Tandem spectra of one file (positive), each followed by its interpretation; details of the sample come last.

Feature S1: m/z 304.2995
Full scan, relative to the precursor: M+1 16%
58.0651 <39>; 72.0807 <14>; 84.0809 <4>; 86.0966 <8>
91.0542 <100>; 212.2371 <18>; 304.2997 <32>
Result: Ion formula C21H38N+; adduct and structure open. Class: Benzene and substituted derivatives. Retention time: 7.8 min. Collision energy 50.
Annotated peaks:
58.0651 C3H8N+
72.0807 C4H10N+
84.0809 C5H10N+
86.0966 C5H12N+
91.0542 C7H7+
212.2371 C14H30N+
304.2997 C21H38N+ (precursor)

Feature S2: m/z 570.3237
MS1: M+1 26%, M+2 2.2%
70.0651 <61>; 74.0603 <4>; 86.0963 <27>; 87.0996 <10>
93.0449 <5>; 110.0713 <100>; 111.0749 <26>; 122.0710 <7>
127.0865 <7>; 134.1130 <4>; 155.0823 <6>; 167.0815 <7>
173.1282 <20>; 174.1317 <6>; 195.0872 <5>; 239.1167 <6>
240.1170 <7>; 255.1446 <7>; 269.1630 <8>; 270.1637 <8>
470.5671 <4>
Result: Likely formula C25H43N7O8 ([M+H]+, ion C25H44N7O8+). Retention time: 7.8 min. Collision energy 50.
Annotated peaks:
70.0651 C4H8N+
74.0603 C3H8NO+
86.0963 C5H12N+
93.0449 C5H5N2+
110.0713 C5H8N3+
122.0710 C6H8N3+
127.0865 C6H11N2O+
155.0823 C7H11N2O2+
167.0815 C8H11N2O2+
173.1282 C8H17N2O2+

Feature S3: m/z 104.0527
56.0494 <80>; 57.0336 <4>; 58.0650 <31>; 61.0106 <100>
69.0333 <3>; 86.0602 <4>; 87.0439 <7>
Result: Ion formula C4H10NS+; adduct and structure open. Possibly formed in the source. Retention time: 7.8 min. Collision energy 50.
Annotated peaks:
56.0494 C3H6N+
58.0650 C3H8N+
61.0106 C2H5S+

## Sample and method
Species: Escherichia coli
Mass spectrometer: Thermo Orbitrap Exploris 240
Time: 4 h
Material: culture supernatant
Strain: clinical isolate
Dose: 4x MIC
Data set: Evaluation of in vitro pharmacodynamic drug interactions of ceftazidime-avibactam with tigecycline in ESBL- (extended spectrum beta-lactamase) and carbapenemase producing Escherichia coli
